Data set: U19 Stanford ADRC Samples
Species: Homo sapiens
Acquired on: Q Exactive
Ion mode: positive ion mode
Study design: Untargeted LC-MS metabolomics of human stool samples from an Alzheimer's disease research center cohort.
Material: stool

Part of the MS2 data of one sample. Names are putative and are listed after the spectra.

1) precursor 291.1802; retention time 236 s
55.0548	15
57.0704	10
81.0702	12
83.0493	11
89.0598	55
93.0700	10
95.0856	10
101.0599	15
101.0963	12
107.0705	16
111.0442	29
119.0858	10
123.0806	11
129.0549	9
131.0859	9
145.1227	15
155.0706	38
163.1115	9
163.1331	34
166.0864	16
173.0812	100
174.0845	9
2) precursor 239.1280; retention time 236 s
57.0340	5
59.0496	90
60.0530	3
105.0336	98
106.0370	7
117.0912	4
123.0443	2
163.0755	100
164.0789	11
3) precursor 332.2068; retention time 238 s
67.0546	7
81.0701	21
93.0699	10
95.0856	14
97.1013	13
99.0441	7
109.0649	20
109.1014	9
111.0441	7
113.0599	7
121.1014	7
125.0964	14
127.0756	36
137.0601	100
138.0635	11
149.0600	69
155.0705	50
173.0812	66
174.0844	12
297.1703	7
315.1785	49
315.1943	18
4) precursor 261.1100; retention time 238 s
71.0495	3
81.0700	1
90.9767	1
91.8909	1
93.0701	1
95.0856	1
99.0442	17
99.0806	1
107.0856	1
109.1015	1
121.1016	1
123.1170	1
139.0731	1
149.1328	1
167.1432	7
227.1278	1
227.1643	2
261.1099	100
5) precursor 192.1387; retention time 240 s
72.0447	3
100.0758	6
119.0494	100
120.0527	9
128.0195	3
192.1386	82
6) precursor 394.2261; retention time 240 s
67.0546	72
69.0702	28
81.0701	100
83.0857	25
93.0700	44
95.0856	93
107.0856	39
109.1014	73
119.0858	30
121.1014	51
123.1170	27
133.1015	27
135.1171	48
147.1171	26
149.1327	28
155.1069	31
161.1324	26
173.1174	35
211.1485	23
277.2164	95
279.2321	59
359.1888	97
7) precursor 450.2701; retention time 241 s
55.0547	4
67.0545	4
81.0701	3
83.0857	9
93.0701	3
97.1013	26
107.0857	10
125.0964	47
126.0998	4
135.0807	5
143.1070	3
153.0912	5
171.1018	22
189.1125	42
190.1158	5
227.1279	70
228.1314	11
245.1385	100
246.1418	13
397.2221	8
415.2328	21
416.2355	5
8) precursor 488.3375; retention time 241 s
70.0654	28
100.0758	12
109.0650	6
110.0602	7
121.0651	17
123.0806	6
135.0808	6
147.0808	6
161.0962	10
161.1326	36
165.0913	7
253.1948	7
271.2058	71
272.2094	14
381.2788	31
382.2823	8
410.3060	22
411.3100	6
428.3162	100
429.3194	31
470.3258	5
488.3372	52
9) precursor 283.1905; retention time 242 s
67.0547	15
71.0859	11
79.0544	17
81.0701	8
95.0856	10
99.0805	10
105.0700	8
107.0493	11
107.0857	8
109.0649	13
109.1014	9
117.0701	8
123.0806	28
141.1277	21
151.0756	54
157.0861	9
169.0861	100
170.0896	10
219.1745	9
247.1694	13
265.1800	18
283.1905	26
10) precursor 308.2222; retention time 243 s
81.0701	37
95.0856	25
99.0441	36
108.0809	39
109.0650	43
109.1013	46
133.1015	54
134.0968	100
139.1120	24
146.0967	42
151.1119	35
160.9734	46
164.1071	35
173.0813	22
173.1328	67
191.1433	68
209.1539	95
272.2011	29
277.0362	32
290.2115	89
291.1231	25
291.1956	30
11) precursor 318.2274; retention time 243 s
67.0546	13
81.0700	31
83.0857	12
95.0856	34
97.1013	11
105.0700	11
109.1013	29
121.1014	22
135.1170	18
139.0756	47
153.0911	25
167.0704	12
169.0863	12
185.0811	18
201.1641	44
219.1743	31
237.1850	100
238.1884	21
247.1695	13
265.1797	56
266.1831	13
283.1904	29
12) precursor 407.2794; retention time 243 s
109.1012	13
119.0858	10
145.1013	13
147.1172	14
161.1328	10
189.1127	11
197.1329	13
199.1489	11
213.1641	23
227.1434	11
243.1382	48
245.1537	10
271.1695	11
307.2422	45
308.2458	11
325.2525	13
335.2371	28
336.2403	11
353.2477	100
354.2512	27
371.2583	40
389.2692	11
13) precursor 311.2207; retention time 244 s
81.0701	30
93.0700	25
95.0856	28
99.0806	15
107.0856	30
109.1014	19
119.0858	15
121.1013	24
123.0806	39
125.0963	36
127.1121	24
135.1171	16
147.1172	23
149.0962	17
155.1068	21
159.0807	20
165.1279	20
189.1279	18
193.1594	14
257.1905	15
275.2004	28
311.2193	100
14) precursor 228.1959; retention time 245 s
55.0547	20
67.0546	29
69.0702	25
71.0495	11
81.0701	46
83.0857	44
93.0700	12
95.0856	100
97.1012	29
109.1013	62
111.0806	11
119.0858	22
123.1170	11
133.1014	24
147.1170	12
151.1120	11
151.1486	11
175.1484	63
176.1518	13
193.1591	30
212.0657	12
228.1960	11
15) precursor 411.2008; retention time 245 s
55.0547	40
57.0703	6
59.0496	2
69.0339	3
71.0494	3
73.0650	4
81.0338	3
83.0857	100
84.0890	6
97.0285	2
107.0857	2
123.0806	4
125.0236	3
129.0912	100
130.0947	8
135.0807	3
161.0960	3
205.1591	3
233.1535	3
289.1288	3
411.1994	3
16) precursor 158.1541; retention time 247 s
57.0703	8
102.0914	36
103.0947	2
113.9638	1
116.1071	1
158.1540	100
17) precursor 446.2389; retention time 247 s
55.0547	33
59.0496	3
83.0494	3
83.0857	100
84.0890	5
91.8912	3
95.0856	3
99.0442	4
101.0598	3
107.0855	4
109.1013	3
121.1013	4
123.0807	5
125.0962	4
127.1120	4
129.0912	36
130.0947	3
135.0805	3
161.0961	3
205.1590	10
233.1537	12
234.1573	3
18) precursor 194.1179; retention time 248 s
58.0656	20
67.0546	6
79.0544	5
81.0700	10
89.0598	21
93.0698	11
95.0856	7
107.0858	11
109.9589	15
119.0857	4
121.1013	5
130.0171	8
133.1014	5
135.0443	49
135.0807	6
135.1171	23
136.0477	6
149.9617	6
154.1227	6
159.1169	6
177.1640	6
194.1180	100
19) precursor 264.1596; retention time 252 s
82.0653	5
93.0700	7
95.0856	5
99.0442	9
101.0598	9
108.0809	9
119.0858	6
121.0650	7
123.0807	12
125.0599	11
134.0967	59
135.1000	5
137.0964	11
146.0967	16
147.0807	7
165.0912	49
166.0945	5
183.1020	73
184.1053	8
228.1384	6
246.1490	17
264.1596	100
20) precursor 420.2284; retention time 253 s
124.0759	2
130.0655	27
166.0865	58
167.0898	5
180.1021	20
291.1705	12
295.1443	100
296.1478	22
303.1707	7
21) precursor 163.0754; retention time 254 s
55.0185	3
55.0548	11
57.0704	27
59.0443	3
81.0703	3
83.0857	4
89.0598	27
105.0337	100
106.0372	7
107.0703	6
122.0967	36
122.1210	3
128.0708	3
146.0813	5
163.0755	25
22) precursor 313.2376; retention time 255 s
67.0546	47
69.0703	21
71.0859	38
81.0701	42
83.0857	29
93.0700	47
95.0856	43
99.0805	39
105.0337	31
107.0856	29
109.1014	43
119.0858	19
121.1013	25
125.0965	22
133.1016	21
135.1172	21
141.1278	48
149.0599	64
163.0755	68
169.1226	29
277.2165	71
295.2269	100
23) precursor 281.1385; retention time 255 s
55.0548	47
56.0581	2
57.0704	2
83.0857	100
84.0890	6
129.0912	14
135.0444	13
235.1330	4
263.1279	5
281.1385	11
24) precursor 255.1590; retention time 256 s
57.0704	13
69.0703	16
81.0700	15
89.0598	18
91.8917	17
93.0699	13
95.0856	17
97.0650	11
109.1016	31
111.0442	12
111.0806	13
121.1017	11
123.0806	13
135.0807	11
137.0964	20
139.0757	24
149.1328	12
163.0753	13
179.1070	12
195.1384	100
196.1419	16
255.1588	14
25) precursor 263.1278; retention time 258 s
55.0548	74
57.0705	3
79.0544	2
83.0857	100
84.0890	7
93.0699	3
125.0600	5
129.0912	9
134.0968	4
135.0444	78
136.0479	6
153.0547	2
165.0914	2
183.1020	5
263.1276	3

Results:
1 (291.1802): Assigned ions: 173.0812 C8H13O4+, 163.1331 C8H19O3+, 155.0706 C8H11O3+, 89.0598 C4H9O2+. Ion C14H27O6+, likely [M+H]+ of C14H26O6; structure open. Confidence 0.95.
Chance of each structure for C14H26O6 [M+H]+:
  6-[2-(2-butoxyethoxy)ethoxy]-6-oxohexanoic acid, CCCCOCCOCCOC(=O)CCCCC(=O)O (0.46)
  other (0.54)
2 (239.1280): Ion C13H19O4+, likely [M+H]+ of C13H18O4; structure open. Likely class: Benzene and substituted derivatives. Confidence 0.99.
Chance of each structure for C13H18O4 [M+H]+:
  1-(1-hydroxypropan-2-yloxy)propan-2-yl benzoate, CC(CO)OCC(C)OC(=O)c1ccccc1 (0.05)
  3-(3-hydroxypropoxy)propyl benzoate, O=C(OCCCOCCCO)c1ccccc1 (0.04)
  1-(2-hydroxypropoxy)propan-2-yl benzoate, CC(O)COCC(C)OC(=O)c1ccccc1 (0.03)
  other (0.88)
3 (332.2068): Fragment formulas: 173.0812 C8H13O4+, 149.0600 C9H9O2+, 137.0601 C8H9O2+. Ion C16H30NO6+, likely [M+NH4]+ of C16H26O6; structure open. Confidence 0.91.
4 (261.1100): Ion C13H18NaO4+, likely [M+Na]+ of C13H18O4; structure open. Likely class: Benzene and substituted derivatives. This ion alone may not settle the call. Confidence 0.93.
5 (192.1387): Fragments: 119.0494 C8H7O+, 100.0758 C5H10NO+. Composition C12H18NO+; not identified further. Likely class: Benzene and substituted derivatives. Confidence 1.00.
6 (394.2261): Ion C18H36NO6S+, likely [M+NH4]+ of C18H32O6S; structure open. Likely class: Fatty Acyls.
7 (450.2701): Assigned ions: 245.1385 C12H21O5+, 227.1279 C12H19O4+. Best ion formula, uncertain: C21H40NO9+.
8 (488.3375): Composition C29H46NO5+; not identified further. Likely class: Steroids and steroid derivatives.
9 (283.1905): Peaks explained: 169.0861 C9H13O3+, 151.0756 C9H11O2+, 141.1277 C9H17O+, 123.0806 C8H11O+. Composition C16H27O4+; not identified further. Confidence 1.00.
10 (308.2222): Composition C18H30NO3+; not identified further.
11 (318.2274): Peaks explained: 265.1797 C16H25O3+, 237.1850 C15H25O2+, 219.1743 C15H23O+, 201.1641 C15H21+, 139.0756 C8H11O2+, 95.0856 C7H11+. Ion C16H32NO5+, likely [M+NH4]+ of C16H28O5; structure open. Confidence 0.97.
12 (407.2794): Losses: H4O2 (two waters) to 371.2583. 3-alpha-7-beta-12-keto, C24H38O5, [M+H]+, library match (level 2). SMILES CC(CCC(=O)O)C1CCC2C3C(O)CC4CC(O)CCC4(C)C3CC(=O)C12C. Belongs to Lipids and lipid-like molecules / Steroids and steroid derivatives.
13 (311.2207): Unassigned.
14 (228.1959): Fragment formulas: 193.1591 C13H21O+, 175.1484 C13H19+, 109.1013 C8H13+, 95.0856 C7H11+, 83.0857 C6H11+, 81.0701 C6H9+. Composition C13H26NO2+; not identified further. Likely class: Fatty Acyls. Confidence 1.00.
15 (411.2008): Fragment formulas: 129.0912 C7H13O2+, 83.0857 C6H11+. Ion C21H31O8+, likely [M+H]+ of C21H30O8; structure open. Likely class: Phenol ethers. Confidence 0.96.
16 (158.1541): Fragments: 102.0914 C5H12NO+, 57.0703 C4H9+. Ion C9H20NO+, likely [M+H]+ of C9H19NO; structure open. Confidence 0.98.
17 (446.2389): Ion C21H36NO9+, likely [M+NH4]+ of C21H32O9; structure open.
18 (194.1179): Composition C11H16NO2+; not identified further.
Chance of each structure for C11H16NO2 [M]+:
  (4-carboxyphenyl)methyl-trimethylazanium, C[N+](C)(C)Cc1ccc(C(=O)O)cc1 (0.16)
  other (0.84)
19 (264.1596): Composition C15H22NO3+; not identified further.
20 (420.2284): Best ion formula, uncertain: C25H30N3O3+.
21 (163.0754): Composition C10H11O2+; not identified further.
Chance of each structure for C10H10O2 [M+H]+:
  Benzoylacetone, CC(=O)CC(=O)c1ccccc1 (0.28)
  Allyl benzoate, C=CCOC(=O)c1ccccc1 (0.10)
  other (0.62)
22 (313.2376): Ion C18H33O4+, likely [M+H]+ of C18H32O4; structure open.
23 (281.1385): Composition C15H21O5+; not identified further. Likely class: Benzene and substituted derivatives.
24 (255.1590): Ion C14H23O4+, likely [M+H]+ of C14H22O4; structure open.
Chance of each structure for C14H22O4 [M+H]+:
  C=C1C(=O)OC(CCCCCCCC)C1C(=O)O (0.44)
  other (0.56)
25 (263.1278): Composition C15H19O4+; not identified further.
Chance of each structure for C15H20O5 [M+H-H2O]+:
  3-(4-carboxy-4-methylpentoxy)-4-methylbenzoic acid, Cc1ccc(C(=O)O)cc1OCCCC(C)(C)C(=O)O (0.30)
  other (0.70)
